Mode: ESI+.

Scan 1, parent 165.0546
mz 91.0547 abund 6 (C7H7+ loss of C2H2O3)
mz 105.0702 abund 2
mz 119.0494 abund 21 (C8H7O+ loss of CH2O2)
mz 119.0857 abund 3
mz 147.0440 abund 100 (C9H7O2+ loss of H2O)
mz 148.0474 abund 6
mz 165.0547 abund 3 (precursor)
Assignment: The ion is C9H9O3+. Class: Cinnamic acids and derivatives. Confidence 1.00. Observed at 2.6 min.

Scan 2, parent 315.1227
mz 137.0596 abund 9 (C8H9O2+)
mz 163.0753 abund 7 (C10H11O2+)
mz 166.0780 abund 5
mz 179.0850 abund 5 (C14H11+)
mz 191.0705 abund 5 (C11H11O3+)
mz 193.0649 abund 6 (C14H9O+)
mz 194.0728 abund 14 (C14H10O+•)
mz 195.0288 abund 23 (C9H7O5+)
mz 205.0645 abund 6 (C15H9O+)
mz 221.0590 abund 22
mz 222.0676 abund 19 (C15H10O2+•)
mz 225.0912 abund 14 (C15H13O2+ loss of C3H6O3)
mz 235.0749 abund 6
mz 237.0901 abund 21
mz 239.0703 abund 5 (C15H11O3+ loss of C3H8O2)
mz 253.0858 abund 17 (C16H13O3+ loss of C2H6O2)
mz 254.0913 abund 7
mz 255.1020 abund 5 (C16H15O3+ loss of C2H4O2)
mz 265.0858 abund 100 (C17H13O3+ loss of CH6O2)
mz 266.0900 abund 10
mz 267.1009 abund 15
mz 271.0963 abund 10 (C16H15O4+ loss of C2H4O)
mz 282.0884 abund 8
mz 285.1122 abund 39 (C17H17O4+ loss of CH2O)
mz 286.1167 abund 7
mz 297.1116 abund 84
mz 298.1153 abund 7
mz 315.1212 abund 14 (precursor)
Assignment: The ion is C18H19O5+. Confidence 1.00. Observed at 2.6 min.

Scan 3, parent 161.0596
mz 55.0187 abund 4 (C3H3O+)
mz 79.0548 abund 9 (C6H7+ loss of C4H2O2)
mz 91.0547 abund 3
mz 103.0546 abund 11 (C8H7+ loss of C2H2O2)
mz 105.0702 abund 100 (C8H9+ loss of C2O2)
mz 106.0735 abund 4
mz 115.0545 abund 19 (C9H7+ loss of CH2O2)
mz 118.0415 abund 8
mz 131.0491 abund 3
mz 133.0648 abund 66 (C9H9O+ loss of CO)
mz 134.0682 abund 4
mz 143.0603 abund 6
mz 161.0596 abund 20 (precursor)
Assignment: The ion is C10H9O2+. Confidence 1.00. Observed at 2.6 min.

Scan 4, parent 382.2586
mz 67.0548 abund 1 (C5H7+)
mz 74.0607 abund 2 (C3H8NO+)
mz 79.0549 abund 1 (C6H7+)
mz 82.0656 abund 1 (C5H8N+)
mz 91.0547 abund 7 (C7H7+)
mz 94.0656 abund 6 (C6H8N+)
mz 105.0702 abund 4 (C8H9+)
mz 110.0966 abund 1 (C7H12N+)
mz 116.0707 abund 2 (C5H10NO2+)
mz 117.0700 abund 2 (C9H9+)
mz 121.0649 abund 4 (C8H9O+)
mz 133.0643 abund 1 (C9H9O+)
mz 194.1532 abund 2
mz 208.1693 abund 3 (C13H22NO+)
mz 212.1644 abund 3 (C12H22NO2+)
mz 214.1798 abund 1 (C12H24NO2+)
mz 224.1640 abund 1
mz 226.1807 abund 3 (C13H24NO2+)
mz 230.1748 abund 6 (C12H24NO3+)
mz 242.1749 abund 1 (C13H24NO3+)
mz 244.1908 abund 7 (C13H26NO3+)
mz 260.1861 abund 1 (C13H26NO4+)
mz 310.2177 abund 3 (C21H28NO+ loss of H8O4)
mz 328.2263 abund 6
mz 346.2375 abund 8 (C21H32NO3+ loss of 2 H2O)
mz 364.2480 abund 15 (C21H34NO4+ loss of H2O)
mz 365.2519 abund 1
mz 382.2587 abund 100 (precursor)
Assignment: C21H36NO5+; most likely C21H35NO5 as [M+H]+. No structure assigned. Confidence 0.98. Observed at 2.7 min.

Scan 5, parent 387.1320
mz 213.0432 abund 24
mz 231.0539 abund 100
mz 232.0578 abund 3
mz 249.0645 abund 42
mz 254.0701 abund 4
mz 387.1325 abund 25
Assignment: Unassigned. Observed at 2.7 min.

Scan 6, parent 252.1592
mz 55.0550 abund 5 (C4H7+)
mz 62.9434 abund 2
mz 67.0552 abund 2
mz 67.9482 abund 2
mz 69.0706 abund 16 (C5H9+)
mz 76.0027 abund 2
mz 79.0547 abund 3
mz 81.0705 abund 3
mz 83.0499 abund 4
mz 93.0703 abund 6 (C7H9+)
mz 95.0860 abund 7 (C7H11+)
mz 96.0448 abund 95 (C5H6NO+)
mz 97.0481 abund 3
mz 97.0650 abund 5 (C6H9O+)
mz 97.1015 abund 5 (C7H13+)
mz 99.0809 abund 3
mz 121.1015 abund 4
mz 139.1118 abund 5 (C9H15O+)
mz 147.0445 abund 3
mz 157.1225 abund 6 (C9H17O2+ loss of C5H5NO)
mz 161.0594 abund 7
mz 179.0704 abund 11 (C10H11O3+ loss of C4H11N)
mz 213.9514 abund 2
mz 229.0742 abund 3
mz 234.1482 abund 3
mz 235.0967 abund 4
mz 252.1593 abund 100 (precursor)
Assignment: C14H22NO3+; most likely C14H21NO3 as [M+H]+. No structure assigned. Confidence 0.85. Observed at 2.7 min.

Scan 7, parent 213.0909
mz 55.0186 abund 3 (C3H3O+)
mz 91.0547 abund 16 (C7H7+)
mz 95.0497 abund 6 (C6H7O+)
mz 107.0494 abund 10 (C7H7O+)
mz 119.0493 abund 55 (C8H7O+ loss of C6H6O)
mz 120.0525 abund 2
mz 129.0698 abund 5 (C10H9+ loss of C4H4O2)
mz 137.0597 abund 24 (C8H9O2+ loss of C6H4)
mz 142.0779 abund 4
mz 144.0572 abund 2
mz 145.0644 abund 2
mz 152.0621 abund 4
mz 157.0645 abund 7 (C11H9O+ loss of C3H4O)
mz 157.1010 abund 9 (C12H13+ loss of C2O2)
mz 165.0702 abund 3 (C13H9+ loss of CH4O2)
mz 166.0768 abund 2
mz 167.0855 abund 15 (C13H11+ loss of CH2O2)
mz 169.0647 abund 3 (C12H9O+ loss of C2H4O)
mz 170.0725 abund 6 (C12H10O+•)
mz 171.0810 abund 4 (C12H11O+ loss of C2H2O)
mz 177.0698 abund 2
mz 183.0804 abund 2 (C13H11O+ loss of CH2O)
mz 185.0961 abund 18 (C13H13O+ loss of CO)
mz 186.0988 abund 2
mz 195.0804 abund 20 (C14H11O+ loss of H2O)
mz 196.0850 abund 2
mz 198.0673 abund 7 (C13H10O2+•)
mz 213.0910 abund 100 (precursor)
Assignment: The ion is C14H13O2+. Confidence 1.00. Observed at 2.9 min.

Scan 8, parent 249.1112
mz 128.0623 abund 3 (C10H8+•)
mz 129.0701 abund 9 (C10H9+)
mz 131.0856 abund 16 (C10H11+)
mz 133.0649 abund 2 (C9H9O+)
mz 141.0698 abund 3 (C11H9+)
mz 143.0856 abund 4 (C11H11+)
mz 144.0567 abund 3 (C10H8O+•)
mz 145.0650 abund 3 (C10H9O+)
mz 153.0695 abund 2 (C12H9+ loss of C2H8O4)
mz 157.0647 abund 7 (C11H9O+ loss of C3H8O3)
mz 159.0804 abund 29 (C11H11O+ loss of C3H6O3)
mz 161.0960 abund 10 (C11H13O+ loss of C3H4O3)
mz 170.0723 abund 3 (C12H10O+•)
mz 171.0803 abund 5 (C12H11O+ loss of C2H6O3)
mz 173.0592 abund 2 (C11H9O2+ loss of C3H8O2)
mz 174.0671 abund 2
mz 175.0749 abund 2 (C11H11O2+ loss of C3H6O2)
mz 187.0753 abund 21 (C12H11O2+ loss of C2H6O2)
mz 188.0803 abund 2
mz 189.0911 abund 11 (C12H13O2+ loss of C2H4O2)
mz 199.0748 abund 3
mz 203.0705 abund 3 (C12H11O3+ loss of C2H6O)
mz 204.0781 abund 12 (C12H12O3+•)
mz 205.0842 abund 3
mz 216.0778 abund 4 (C13H12O3+•)
mz 221.1175 abund 4 (C13H17O3+ loss of CO)
mz 231.1014 abund 9 (C14H15O3+ loss of H2O)
mz 249.1120 abund 100 (precursor)
Assignment: The ion is C14H17O4+. Confidence 1.00. Observed at 2.9 min.

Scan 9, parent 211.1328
mz 55.0550 abund 17 (C4H7+)
mz 67.0550 abund 16 (C5H7+)
mz 79.0549 abund 21 (C6H7+)
mz 81.0341 abund 100 (C5H5O+)
mz 81.0705 abund 21 (C6H9+)
mz 83.0498 abund 30 (C5H7O+)
mz 83.0861 abund 41 (C6H11+)
mz 91.0545 abund 22 (C7H7+)
mz 93.0705 abund 17 (C7H9+)
mz 95.0497 abund 38 (C6H7O+)
mz 95.0861 abund 10 (C7H11+)
mz 97.0654 abund 10 (C6H9O+)
mz 97.1017 abund 8 (C7H13+)
mz 105.0701 abund 15 (C8H9+)
mz 107.0859 abund 12 (C8H11+)
mz 111.0808 abund 15 (C7H11O+)
mz 119.0858 abund 19 (C9H11+ loss of C3H8O3)
mz 121.1016 abund 10 (C9H13+ loss of C3H6O3)
mz 129.0700 abund 13 (C10H9+ loss of C2H10O3)
mz 131.0854 abund 17 (C10H11+ loss of C2H8O3)
mz 133.1011 abund 10 (C10H13+ loss of C2H6O3)
mz 147.1170 abund 18 (C11H15+ loss of CH2O2 + H2O)
mz 149.0964 abund 8 (C10H13O+ loss of C2H6O2)
mz 157.1010 abund 19 (C12H13+ loss of 3 H2O)
mz 175.1120 abund 21 (C12H15O+ loss of 2 H2O)
mz 187.0277 abund 10
mz 193.1223 abund 51 (C12H17O2+ loss of H2O)
mz 211.1319 abund 26 (precursor)
Assignment: The ion is C12H19O3+. Confidence 1.00. Observed at 2.9 min.

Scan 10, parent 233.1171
mz 93.0708 abund 5 (C7H9+)
mz 129.0697 abund 6 (C10H9+)
mz 131.0491 abund 9 (C9H7O+)
mz 131.0856 abund 4 (C10H11+)
mz 141.0698 abund 10 (C11H9+ loss of C3H8O3)
mz 143.0861 abund 8 (C11H11+ loss of C3H6O3)
mz 144.0567 abund 10 (C10H8O+•)
mz 145.0649 abund 30 (C10H9O+ loss of C4H8O2)
mz 145.1012 abund 16 (C11H13+ loss of C3H4O3)
mz 155.0854 abund 5 (C12H11+ loss of C2H6O3)
mz 158.0729 abund 20 (C11H10O+•)
mz 169.0646 abund 10 (C12H9O+ loss of C2H8O2)
mz 171.0801 abund 7 (C12H11O+ loss of C2H6O2)
mz 172.0872 abund 5
mz 173.0600 abund 7 (C11H9O2+ loss of C3H8O)
mz 173.0960 abund 42 (C12H13O+ loss of C2H4O2)
mz 174.0989 abund 5
mz 187.0280 abund 6
mz 187.0747 abund 5
mz 191.0696 abund 5
mz 192.0779 abund 9 (C11H12O3+•)
mz 200.0423 abund 6
mz 200.0831 abund 8 (C13H12O2+•)
mz 201.0911 abund 59 (C13H13O2+ loss of CH4O)
mz 202.0947 abund 6
mz 205.0860 abund 10 (C12H13O3+ loss of C2H4)
mz 215.1071 abund 6 (C14H15O2+ loss of H2O)
mz 233.1169 abund 100 (precursor)
Assignment: The ion is C14H17O3+. Confidence 1.00. Observed at 3.0 min.

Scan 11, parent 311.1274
mz 133.0287 abund 5 (C8H5O2+)
mz 137.0597 abund 100 (C8H9O2+)
mz 147.0442 abund 7 (C9H7O2+)
mz 149.0601 abund 8 (C9H9O2+)
mz 161.0598 abund 6 (C10H9O2+)
mz 187.0753 abund 45 (C12H11O2+)
mz 219.0799 abund 28
mz 247.0749 abund 16
mz 251.1066 abund 47 (C17H15O2+ loss of C2H4O2)
mz 265.1565 abund 6
mz 268.9684 abund 6
mz 279.1015 abund 39 (C18H15O3+ loss of CH4O)
mz 283.0961 abund 11
mz 293.1374 abund 12
mz 304.0626 abund 5
Assignment: The ion is C19H19O4+. Confidence 0.99. Observed at 3.0 min.
Chance of each structure for C19H20O5 [M+H-H2O]+: COc1cc(C2COc3c(OC)cc(C=CCO)cc32)ccc1O 8% | COc1cc(C2Oc3ccc(C=CCO)cc3C2OC)ccc1O 3% | something else 89%

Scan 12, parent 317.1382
mz 91.0548 abund 9 (C7H7+)
mz 119.0495 abund 7 (C8H7O+)
mz 121.0651 abund 10 (C8H9O+)
mz 123.0443 abund 7 (C7H7O2+)
mz 129.0700 abund 8 (C10H9+)
mz 135.0442 abund 6 (C8H7O2+)
mz 137.0597 abund 100 (C8H9O2+)
mz 147.0438 abund 13 (C9H7O2+)
mz 147.0804 abund 6 (C10H11O+)
mz 149.0597 abund 35 (C9H9O2+)
mz 151.0753 abund 76 (C9H11O2+)
mz 157.0649 abund 15 (C11H9O+)
mz 175.0753 abund 46 (C11H11O2+)
mz 189.0908 abund 7 (C12H13O2+)
mz 195.0802 abund 7 (C14H11O+)
mz 213.0912 abund 10 (C14H13O2+)
mz 221.0600 abund 8 (C15H9O2+ loss of C3H12O3)
mz 221.0966 abund 6 (C16H13O+ loss of C2H8O4)
mz 239.0706 abund 9 (C15H11O3+ loss of C3H10O2)
mz 241.0857 abund 7 (C15H13O3+ loss of C3H8O2)
mz 253.0865 abund 9 (C16H13O3+ loss of C2H8O2)
mz 253.1226 abund 12 (C17H17O2+ loss of CH2O2 + H2O)
mz 261.0421 abund 7
mz 271.0964 abund 33 (C16H15O4+ loss of C2H6O)
mz 273.1123 abund 10 (C16H17O4+ loss of C2H4O)
mz 281.1164 abund 6
mz 299.1274 abund 14
mz 317.1371 abund 11 (precursor)
Assignment: The ion is C18H21O5+. Confidence 1.00. Observed at 3.0 min.

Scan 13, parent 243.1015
mz 91.0547 abund 70 (C7H7+)
mz 92.0581 abund 3
mz 95.0495 abund 3
mz 105.0338 abund 100 (C7H5O+)
mz 106.0371 abund 3
mz 137.0597 abund 22 (C8H9O2+)
mz 151.0389 abund 14 (C8H7O3+ loss of C7H8)
mz 225.0907 abund 2
mz 243.1014 abund 25 (precursor)
Assignment: The ion is C15H15O3+. Confidence 1.00. Observed at 3.0 min.

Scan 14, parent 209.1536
mz 55.0187 abund 13 (C3H3O+)
mz 69.0342 abund 11 (C4H5O+)
mz 71.0498 abund 39 (C4H7O+)
mz 81.0705 abund 12 (C6H9+)
mz 93.0703 abund 22 (C7H9+)
mz 95.0862 abund 17 (C7H11+)
mz 99.0445 abund 20 (C5H7O2+)
mz 99.0807 abund 12 (C6H11O+)
mz 105.0702 abund 13 (C8H9+)
mz 107.0859 abund 21 (C8H11+)
mz 109.0651 abund 12 (C7H9O+)
mz 109.1012 abund 13 (C8H13+)
mz 121.0652 abund 22 (C8H9O+ loss of C5H12O)
mz 121.1015 abund 22 (C9H13+ loss of C4H8O2)
mz 123.0806 abund 100 (C8H11O+ loss of C5H10O)
mz 123.1168 abund 13 (C9H15+ loss of C4H6O2)
mz 125.0597 abund 10 (C7H9O2+ loss of C6H12)
mz 131.0856 abund 13 (C10H11+ loss of C3H10O2)
mz 133.1012 abund 29 (C10H13+ loss of C3H8O2)
mz 149.0598 abund 19
mz 149.1326 abund 21 (C11H17+ loss of C2H4O2)
mz 151.1117 abund 96 (C10H15O+ loss of C3H6O)
mz 163.1111 abund 10
mz 167.1432 abund 14 (C11H19O+ loss of C2H2O)
mz 173.1325 abund 13 (C13H17+ loss of 2 H2O)
mz 177.0545 abund 24
mz 191.1429 abund 31 (C13H19O+ loss of H2O)
mz 209.1534 abund 73 (precursor)
Assignment: The ion is C13H21O2+. Confidence 1.00. Observed at 3.0 min.

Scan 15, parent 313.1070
mz 97.0290 abund 3 (C5H5O2+)
mz 105.0704 abund 3 (C8H9+)
mz 115.8597 abund 3
mz 137.0597 abund 17 (C8H9O2+)
mz 147.0440 abund 9 (C9H7O2+)
mz 149.0598 abund 4 (C9H9O2+)
mz 151.0394 abund 20 (C8H7O3+)
mz 151.0754 abund 4 (C9H11O2+)
mz 161.0600 abund 4 (C10H9O2+)
mz 175.0385 abund 3 (C10H7O3+)
mz 179.0851 abund 3 (C14H11+)
mz 189.0540 abund 19
mz 211.0755 abund 6 (C14H11O2+)
mz 221.0591 abund 5
mz 225.0910 abund 7 (C15H13O2+ loss of C3H4O3)
mz 225.1267 abund 5
mz 235.0005 abund 4
mz 239.0699 abund 10 (C15H11O3+ loss of C3H6O2)
mz 253.0852 abund 14
mz 263.0702 abund 7 (C17H11O3+ loss of CH6O2)
mz 267.1371 abund 4
mz 267.1750 abund 6
mz 268.1460 abund 4
mz 271.0967 abund 18 (C16H15O4+ loss of C2H2O)
mz 281.0800 abund 10
mz 295.0966 abund 14 (C18H15O4+ loss of H2O)
mz 313.1063 abund 100 (precursor)
Assignment: The ion is C18H17O5+. Confidence 1.00. Observed at 3.1 min.

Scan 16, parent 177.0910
mz 55.0186 abund 3 (C3H3O+)
mz 79.0548 abund 9 (C6H7+ loss of C5H6O2)
mz 83.0496 abund 4 (C5H7O+ loss of C6H6O)
mz 91.0547 abund 10 (C7H7+ loss of C4H6O2)
mz 93.0703 abund 12 (C7H9+ loss of C4H4O2)
mz 95.0496 abund 13 (C6H7O+ loss of C5H6O)
mz 105.0701 abund 7 (C8H9+ loss of C3H4O2)
mz 107.0495 abund 4 (C7H7O+ loss of C4H6O)
mz 107.0859 abund 9 (C8H11+ loss of C3H2O2)
mz 111.0444 abund 5 (C6H7O2+ loss of C5H6)
mz 117.0338 abund 5 (C8H5O+ loss of C3H8O)
mz 117.0701 abund 27 (C9H9+ loss of C2H4O2)
mz 119.0494 abund 4 (C8H7O+ loss of C3H6O)
mz 121.0651 abund 6 (C8H9O+ loss of C3H4O)
mz 121.1014 abund 7 (C9H13+ loss of C2O2)
mz 131.0856 abund 37 (C10H11+ loss of CH2O2)
mz 132.0888 abund 2
mz 133.0649 abund 8 (C9H9O+ loss of C2H4O)
mz 133.1009 abund 2
mz 135.0806 abund 9 (C9H11O+ loss of C2H2O)
mz 145.0283 abund 16
mz 145.0641 abund 3
mz 149.0602 abund 9 (C9H9O2+ loss of C2H4)
mz 149.0961 abund 65 (C10H13O+ loss of CO)
mz 150.0996 abund 4
mz 159.0804 abund 33 (C11H11O+ loss of H2O)
mz 160.0841 abund 3
mz 177.0910 abund 100 (precursor)
Assignment: C11H13O2+; most likely C11H12O2 as [M+H]+. No structure assigned. Confidence 0.83. Observed at 3.1 min.
Chance of each structure for C11H12O2 [M+H]+: tetracyclo[6.3.0.02,6.05,9]undecane-3,11-dione, O=C1CC2C3CC(=O)C4C3CC2C14 6% | 2,3a,5,6,7,7a-hexahydro-1H-cyclopenta[a]pentalene-3,4-dione, O=C1CCC2=C1C1C(=O)CCC1C2 4% | something else 90%

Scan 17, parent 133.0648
mz 55.0549 abund 3
mz 56.9656 abund 3
mz 67.0548 abund 3
mz 79.0549 abund 6 (C6H7+ loss of C3H2O)
mz 91.0547 abund 41 (C7H7+ loss of C2H2O)
mz 92.0578 abund 4
mz 93.0703 abund 3
mz 95.0497 abund 4
mz 103.0548 abund 5 (C8H7+ loss of CH2O)
mz 104.0580 abund 2
mz 105.0702 abund 100 (C8H9+ loss of CO)
mz 106.0741 abund 2
mz 115.0547 abund 3
mz 117.0702 abund 2
mz 118.0415 abund 4
mz 118.0780 abund 2
mz 131.0854 abund 8
mz 133.0649 abund 86 (precursor)
Assignment: The ion is C9H9O+. Confidence 1.00. Observed at 3.1 min.

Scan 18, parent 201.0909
mz 55.0183 abund 4 (C3H3O+)
mz 56.9656 abund 6
mz 75.9379 abund 4
mz 107.0858 abund 7
mz 129.0706 abund 5 (C10H9+ loss of C3H4O2)
mz 131.0860 abund 4 (C10H11+ loss of C3H2O2)
mz 141.0696 abund 15 (C11H9+ loss of C2H4O2)
mz 143.0856 abund 6 (C11H11+ loss of C2H2O2)
mz 145.0651 abund 7 (C10H9O+ loss of C3H4O)
mz 155.0852 abund 6 (C12H11+ loss of CH2O2)
mz 158.0721 abund 5 (C11H10O+•)
mz 159.0808 abund 6 (C11H11O+ loss of C2H2O)
mz 169.0645 abund 6 (C12H9O+ loss of CH4O)
mz 173.0598 abund 7 (C11H9O2+ loss of C2H4)
mz 173.0954 abund 6
mz 183.1158 abund 5
mz 186.0679 abund 15 (C12H10O2+•)
mz 201.0911 abund 100 (precursor)
Assignment: The ion is C13H13O2+. Confidence 0.98. Observed at 3.1 min.
Chance of each structure for C13H14O3 [M+H-H2O]+: 6-(4-hydroxy-3-methoxyphenyl)hexa-3,5-dien-2-one, COc1cc(C=CC=CC(C)=O)ccc1O 7% | (2-methoxy-4-prop-2-enylphenyl) prop-2-enoate, C=CCc1ccc(OC(=O)C=C)c(OC)c1 3% | something else 90%

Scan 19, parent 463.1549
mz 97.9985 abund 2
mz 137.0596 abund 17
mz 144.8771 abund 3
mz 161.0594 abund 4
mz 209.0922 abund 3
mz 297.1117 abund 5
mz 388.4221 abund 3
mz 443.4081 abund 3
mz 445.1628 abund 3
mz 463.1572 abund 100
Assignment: Not annotated. Observed at 3.1 min.

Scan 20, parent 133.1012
mz 55.0550 abund 4 (C4H7+ loss of C6H6)
mz 67.0549 abund 4 (C5H7+ loss of C5H6)
mz 79.0549 abund 4 (C6H7+ loss of C4H6)
mz 91.0547 abund 51 (C7H7+ loss of C3H6)
mz 92.0581 abund 2
mz 105.0702 abund 100 (C8H9+ loss of C2H4)
mz 106.0735 abund 5
mz 131.0856 abund 5
mz 133.1012 abund 93 (precursor)
Assignment: The ion is C10H13+. Confidence 1.00. Observed at 3.2 min.

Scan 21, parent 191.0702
mz 56.9655 abund 4
mz 79.0549 abund 4 (C6H7+)
mz 91.0546 abund 6 (C7H7+)
mz 103.0547 abund 17 (C8H7+ loss of C3H4O3)
mz 105.0705 abund 9 (C8H9+ loss of C3H2O3)
mz 107.0495 abund 6 (C7H7O+ loss of C4H4O2)
mz 107.0860 abund 3 (C8H11+ loss of C3O3)
mz 117.0702 abund 7 (C9H9+ loss of C2H2O3)
mz 118.0416 abund 14 (C8H6O+•)
mz 130.0413 abund 5
mz 131.0493 abund 26 (C9H7O+ loss of C2H4O2)
mz 131.0857 abund 6
mz 133.0648 abund 5 (C9H9O+ loss of C2H2O2)
mz 135.0802 abund 5 (C9H11O+ loss of C2O2)
mz 145.0648 abund 3 (C10H9O+ loss of CH2O2)
mz 145.1012 abund 9
mz 147.0801 abund 3 (C10H11O+ loss of CO2)
mz 148.0518 abund 13 (C9H8O2+•)
mz 149.0959 abund 4
mz 163.0753 abund 52 (C10H11O2+ loss of CO)
mz 163.1117 abund 4
mz 164.0794 abund 3
mz 173.0597 abund 8 (C11H9O2+ loss of H2O)
mz 173.0955 abund 9
mz 176.0466 abund 19 (C10H8O3+•)
mz 187.0273 abund 3
mz 189.0310 abund 3
mz 191.0701 abund 100 (precursor)
Assignment: The ion is C11H11O3+. Confidence 1.00. Observed at 3.2 min.

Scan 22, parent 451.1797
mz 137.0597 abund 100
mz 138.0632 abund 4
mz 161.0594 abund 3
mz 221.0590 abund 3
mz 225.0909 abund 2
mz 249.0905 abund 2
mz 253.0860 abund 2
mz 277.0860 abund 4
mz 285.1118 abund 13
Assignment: No annotation. Observed at 3.2 min.

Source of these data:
Acquired on: Q Exactive
Method: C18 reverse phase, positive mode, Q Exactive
Run type: blank
Project: ONR Primary - Stool and Plasma
Keywords: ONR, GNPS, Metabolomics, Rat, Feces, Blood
